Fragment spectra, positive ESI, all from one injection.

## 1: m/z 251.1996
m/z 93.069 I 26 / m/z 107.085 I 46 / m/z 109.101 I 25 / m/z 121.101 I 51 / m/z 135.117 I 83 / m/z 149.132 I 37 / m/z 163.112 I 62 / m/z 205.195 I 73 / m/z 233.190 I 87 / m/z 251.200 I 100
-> Ion C16H27O2+, likely [M+H]+ of C16H26O2; structure open. Estimated probability 0.82. Eluted at 777 s.
Possible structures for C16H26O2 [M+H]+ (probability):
  3,7,10,11-tetramethyldodeca-2,4,10-trienoic acid, CC(C=CCC(C)CCC(C)=C(C)C)=CC(=O)O (9%)
  3,7,11-trimethyltrideca-2,4,10-trienoic acid, CCC(C)=CCCC(C)CC=CC(C)=CC(=O)O (7%)
  Sclareolide, CC1(C)CCCC2(C)C1CCC1(C)OC(=O)CC12 (4%)
  none of these (80%)
Peak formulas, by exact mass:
  251.200: precursor
  233.190: C16H25O+ (loss of H2O)
  205.195: C15H25+ (loss of CH2O2)
  163.112: C11H15O+ (loss of C5H12O)
  149.132: C11H17+
  135.117: C10H15+
  121.101: C9H13+
  109.101: C8H13+
  107.085: C8H11+
  93.069: C7H9+

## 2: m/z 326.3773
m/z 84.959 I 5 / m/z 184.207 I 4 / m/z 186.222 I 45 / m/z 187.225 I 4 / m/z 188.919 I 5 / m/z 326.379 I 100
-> Ion formula C22H48N+; adduct and structure open. Class: Organonitrogen compounds. Estimated probability 1.00. Eluted at 61 s.
Peak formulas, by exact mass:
  326.379: precursor
  186.222: C12H28N+
  184.207: C12H26N+

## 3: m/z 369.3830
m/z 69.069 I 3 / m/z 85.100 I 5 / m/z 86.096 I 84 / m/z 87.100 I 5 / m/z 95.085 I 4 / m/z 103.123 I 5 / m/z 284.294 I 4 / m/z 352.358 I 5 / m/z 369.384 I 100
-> Ion C23H49N2O+, likely [M+H]+ of C23H48N2O; structure open. Estimated probability 0.99. Eluted at 799 s.
Peak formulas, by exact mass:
  369.384: precursor
  352.358: C23H46NO+ (loss of NH3)
  284.294: C18H38NO+ (loss of C5H11N)
  103.123: C5H15N2+
  95.085: C7H11+
  86.096: C5H12N+
  85.100: C6H13+

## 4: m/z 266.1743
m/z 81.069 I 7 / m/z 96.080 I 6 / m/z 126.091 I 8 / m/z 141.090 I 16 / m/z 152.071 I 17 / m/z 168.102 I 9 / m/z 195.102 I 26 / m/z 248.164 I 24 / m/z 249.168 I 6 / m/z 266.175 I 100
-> Ion formula C15H24NO3+; adduct and structure open. Estimated probability 1.00. Eluted at 367 s.
Peak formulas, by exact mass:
  266.175: precursor
  248.164: C15H22NO2+ (loss of H2O)
  195.102: C11H15O3+ (loss of C4H9N)
  168.102: C9H14NO2+ (loss of C6H10O)
  152.071: C8H10NO2+
  141.090: C8H13O2+
  126.091: C7H12NO+
  96.080: C6H10N+
  81.069: C6H9+

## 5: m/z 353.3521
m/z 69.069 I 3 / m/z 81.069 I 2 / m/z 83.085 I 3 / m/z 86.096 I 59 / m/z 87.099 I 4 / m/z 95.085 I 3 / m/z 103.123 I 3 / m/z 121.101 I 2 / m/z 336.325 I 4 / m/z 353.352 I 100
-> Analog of FA 17:1 amide of putrescine; mass difference +14.0157, +CH2. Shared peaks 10, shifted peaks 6. Formula C22H44N2O, [M+H]+. Suggests one more CH2 (methylated form or homolog). The formula is firmer than the structure. Eluted at 698 s.
Peak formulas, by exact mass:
  353.352: precursor
  336.325: C22H42NO+ (loss of NH3)
  121.101: C9H13+
  103.123: C5H15N2+
  95.085: C7H11+
  86.096: C5H12N+
  83.085: C6H11+
  81.069: C6H9+
  69.069: C5H9+

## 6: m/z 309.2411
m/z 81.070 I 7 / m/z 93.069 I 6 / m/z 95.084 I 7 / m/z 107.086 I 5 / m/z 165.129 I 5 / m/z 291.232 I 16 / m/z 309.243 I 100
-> Ion formula C19H33O3+; adduct and structure open. Estimated probability 1.00. Eluted at 813 s.
Peak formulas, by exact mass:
  309.243: precursor
  291.232: C19H31O2+ (loss of H2O)
  107.086: C8H11+
  95.084: C7H11+
  93.069: C7H9+
  81.070: C6H9+

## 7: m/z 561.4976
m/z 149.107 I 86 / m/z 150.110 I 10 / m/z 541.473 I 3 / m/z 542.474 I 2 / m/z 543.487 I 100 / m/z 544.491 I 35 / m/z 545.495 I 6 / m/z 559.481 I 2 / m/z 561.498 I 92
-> Tentative composition C35H65N2O3+. Estimated probability 0.64. Eluted at 1019 s.
Peak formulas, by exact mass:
  561.498: precursor
  543.487: C35H63N2O2+ (loss of H2O)
  149.107: C9H13N2+

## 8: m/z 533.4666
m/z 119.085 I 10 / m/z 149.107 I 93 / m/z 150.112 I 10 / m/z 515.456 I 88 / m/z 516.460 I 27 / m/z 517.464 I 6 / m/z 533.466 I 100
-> Best formula C33H60N2O3 as [M+H]+; not identified further. Eluted at 935 s.
Peak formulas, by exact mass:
  533.466: precursor
  515.456: C33H59N2O2+ (loss of H2O)
  149.107: C9H13N2+
  119.085: C9H11+

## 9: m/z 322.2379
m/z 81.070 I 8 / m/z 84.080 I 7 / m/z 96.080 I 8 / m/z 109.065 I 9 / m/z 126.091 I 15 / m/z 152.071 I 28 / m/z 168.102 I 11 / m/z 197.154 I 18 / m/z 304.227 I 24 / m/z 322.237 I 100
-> Ion C19H32NO3+, likely [M+H]+ of C19H31NO3; structure open. Estimated probability 0.72. Eluted at 556 s.
Peak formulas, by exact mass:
  322.237: precursor
  304.227: C19H30NO2+ (loss of H2O)
  197.154: C12H21O2+
  168.102: C9H14NO2+
  152.071: C8H10NO2+
  126.091: C7H12NO+
  109.065: C7H9O+
  96.080: C6H10N+
  84.080: C5H10N+
  81.070: C6H9+

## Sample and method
Organism or sample type: Burkholderia
Mass spectrometer: impact
Strain: Burkholderia multivorans ATCC 17616
Medium: LB
Extract: ethyl acetate
Time: 48 h
Project: Burkholderia trimethoprim LB
